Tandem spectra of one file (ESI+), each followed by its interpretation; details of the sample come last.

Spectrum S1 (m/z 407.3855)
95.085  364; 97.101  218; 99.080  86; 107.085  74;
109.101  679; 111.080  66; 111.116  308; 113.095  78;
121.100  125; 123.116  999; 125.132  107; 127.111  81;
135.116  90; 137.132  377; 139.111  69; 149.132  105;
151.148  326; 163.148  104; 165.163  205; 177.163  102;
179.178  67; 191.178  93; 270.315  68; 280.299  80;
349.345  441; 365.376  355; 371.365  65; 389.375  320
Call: Likely formula C27H50O2 ([M+H]+, ion C27H51O2+). Retention 35.8 min.
Peaks: 389.375 C27H49O+ loss of H2O | 371.365 C27H47+ loss of 2 H2O | 365.376 C25H49O+ loss of C2H2O | 349.345 C24H45O+ loss of C3H6O | 191.178 C14H23+ | 179.178 C13H23+ | 177.163 C13H21+ | 165.163 C12H21+ | 163.148 C12H19+ | 151.148 C11H19+ | 149.132 C11H17+ | 139.111 C9H15O+ | 137.132 C10H17+ | 135.116 C10H15+ | 127.111 C8H15O+ | 125.132 C9H17+ | 123.116 C9H15+ | 121.100 C9H13+ | 113.095 C7H13O+ | 111.116 C8H15+ | 111.080 C7H11O+ | 109.101 C8H13+ | 107.085 C8H11+ | 99.080 C6H11O+ | 97.101 C7H13+ | 95.085 C7H11+

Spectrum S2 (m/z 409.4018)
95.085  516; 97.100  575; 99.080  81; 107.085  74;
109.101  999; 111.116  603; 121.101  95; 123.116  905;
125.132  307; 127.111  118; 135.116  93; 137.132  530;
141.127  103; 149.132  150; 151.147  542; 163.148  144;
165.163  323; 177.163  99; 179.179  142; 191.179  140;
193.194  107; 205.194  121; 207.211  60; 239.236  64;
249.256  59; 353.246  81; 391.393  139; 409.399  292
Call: Likely formula C27H52O2 ([M+H]+, ion C27H53O2+). Retention 36.2 min.
Peaks: 409.399 precursor | 391.393 C27H51O+ loss of H2O | 249.256 C18H33+ | 239.236 C16H31O+ | 207.211 C15H27+ | 205.194 C15H25+ | 193.194 C14H25+ | 191.179 C14H23+ | 179.179 C13H23+ | 177.163 C13H21+ | 165.163 C12H21+ | 163.148 C12H19+ | 151.147 C11H19+ | 149.132 C11H17+ | 141.127 C9H17O+ | 137.132 C10H17+ | 135.116 C10H15+ | 127.111 C8H15O+ | 125.132 C9H17+ | 123.116 C9H15+ | 121.101 C9H13+ | 111.116 C8H15+ | 109.101 C8H13+ | 107.085 C8H11+ | 99.080 C6H11O+ | 97.100 C7H13+ | 95.085 C7H11+

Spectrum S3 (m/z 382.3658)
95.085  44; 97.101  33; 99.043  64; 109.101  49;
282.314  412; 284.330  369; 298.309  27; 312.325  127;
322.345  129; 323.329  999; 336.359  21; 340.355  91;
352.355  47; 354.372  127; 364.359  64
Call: Likely formula C24H47NO2 ([M+H]+, ion C24H48NO2+). Retention 36.3 min.
Peaks: 354.372 C23H48NO+ loss of CO | 352.355 C23H46NO+ loss of CH2O | 340.355 C22H46NO+ loss of C2H2O | 323.329 C22H43O+ loss of C2H5NO | 322.345 C22H44N+ loss of C2H4O2 | 312.325 C20H42NO+ loss of C4H6O | 284.330 C19H42N+ loss of C5H6O2 | 282.314 C19H40N+ | 109.101 C8H13+ | 99.043 C5H7O2+ | 95.085 C7H11+

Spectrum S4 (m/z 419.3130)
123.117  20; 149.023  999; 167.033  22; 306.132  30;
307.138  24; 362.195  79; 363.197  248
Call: Ion formula C26H43O4+; adduct and structure open. Likely class: Benzene and substituted derivatives. Retention 36.3 min.
Peaks: 149.023 C8H5O3+
Structure candidates for C26H42O4 [M+H]+, most likely first: 0.18 Diisononyl phthalate, CC(C)CCCCCCOC(=O)c1ccccc1C(=O)OCCCCCCC(C)C | 0.06 Octyl decyl phthalate, CCCCCCCCCCOC(=O)c1ccccc1C(=O)OCCCCCCCC | 0.06 Dinonyl phthalate, CCCCCCCCCOC(=O)c1ccccc1C(=O)OCCCCCCCCC | 0.04 bis(2-ethylheptyl) benzene-1,2-dicarboxylate, CCCCCC(CC)COC(=O)c1ccccc1C(=O)OCC(CC)CCCCC | 0.66 other

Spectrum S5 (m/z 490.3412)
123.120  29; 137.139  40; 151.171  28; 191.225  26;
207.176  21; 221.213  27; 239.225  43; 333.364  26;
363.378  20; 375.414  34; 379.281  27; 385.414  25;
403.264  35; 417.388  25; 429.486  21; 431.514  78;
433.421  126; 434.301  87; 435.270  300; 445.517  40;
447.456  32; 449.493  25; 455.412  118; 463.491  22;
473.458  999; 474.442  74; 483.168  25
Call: Unassigned. Retention 36.4 min.

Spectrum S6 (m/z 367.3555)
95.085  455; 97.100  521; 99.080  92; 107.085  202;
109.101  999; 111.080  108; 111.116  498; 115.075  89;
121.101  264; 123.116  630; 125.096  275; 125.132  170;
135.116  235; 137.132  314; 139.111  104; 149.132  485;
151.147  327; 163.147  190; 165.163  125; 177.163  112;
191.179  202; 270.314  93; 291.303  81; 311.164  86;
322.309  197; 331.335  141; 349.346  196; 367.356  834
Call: Likely formula C24H46O2 ([M+H]+, ion C24H47O2+). Retention 36.7 min.
Peaks: 367.356 precursor | 349.346 C24H45O+ loss of H2O | 331.335 C24H43+ loss of 2 H2O | 291.303 C21H39+ loss of C3H8O2 | 191.179 C14H23+ | 177.163 C13H21+ | 165.163 C12H21+ | 163.147 C12H19+ | 151.147 C11H19+ | 149.132 C11H17+ | 139.111 C9H15O+ | 137.132 C10H17+ | 135.116 C10H15+ | 125.132 C9H17+ | 125.096 C8H13O+ | 123.116 C9H15+ | 121.101 C9H13+ | 115.075 C6H11O2+ | 111.116 C8H15+ | 111.080 C7H11O+ | 109.101 C8H13+ | 107.085 C8H11+ | 99.080 C6H11O+ | 97.100 C7H13+ | 95.085 C7H11+

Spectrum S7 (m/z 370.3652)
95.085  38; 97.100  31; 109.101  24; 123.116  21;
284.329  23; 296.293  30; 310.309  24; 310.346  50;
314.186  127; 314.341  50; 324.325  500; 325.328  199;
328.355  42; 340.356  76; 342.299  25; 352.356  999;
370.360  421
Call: Ion C23H48NO2+; neutral C23H47NO2, RDBE 1; structure open. Retention 37.0 min.
Peaks: 352.356 C23H46NO+ loss of H2O | 340.356 C22H46NO+ loss of CH2O | 328.355 C21H46NO+ loss of C2H2O | 324.325 C21H42NO+ loss of C2H6O | 314.341 C20H44NO+ loss of C3H4O | 310.346 C21H44N+ loss of C2H4O2

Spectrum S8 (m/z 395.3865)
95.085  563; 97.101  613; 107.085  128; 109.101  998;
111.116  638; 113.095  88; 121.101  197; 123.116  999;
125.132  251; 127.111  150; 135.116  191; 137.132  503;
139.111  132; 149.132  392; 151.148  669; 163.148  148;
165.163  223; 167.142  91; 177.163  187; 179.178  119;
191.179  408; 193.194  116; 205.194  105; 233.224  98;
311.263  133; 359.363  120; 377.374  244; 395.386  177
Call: Likely formula C26H50O2 ([M+H]+, ion C26H51O2+). Retention 37.1 min.
Peaks: 395.386 precursor | 205.194 C15H25+ | 193.194 C14H25+ | 191.179 C14H23+ | 179.178 C13H23+ | 177.163 C13H21+ | 167.142 C11H19O+ | 165.163 C12H21+ | 163.148 C12H19+ | 151.148 C11H19+ | 149.132 C11H17+ | 139.111 C9H15O+ | 137.132 C10H17+ | 135.116 C10H15+ | 127.111 C8H15O+ | 125.132 C9H17+ | 123.116 C9H15+ | 121.101 C9H13+ | 113.095 C7H13O+ | 111.116 C8H15+ | 109.101 C8H13+ | 107.085 C8H11+ | 97.101 C7H13+ | 95.085 C7H11+

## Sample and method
Sample origin: Homo sapiens
Acquired on: LTQ Orbitrap Velos
Material: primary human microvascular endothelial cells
Extract: MPLEx chloroform phase (lipids)
Time: 48 h
Treatment: icMERS-CoV infection
Method: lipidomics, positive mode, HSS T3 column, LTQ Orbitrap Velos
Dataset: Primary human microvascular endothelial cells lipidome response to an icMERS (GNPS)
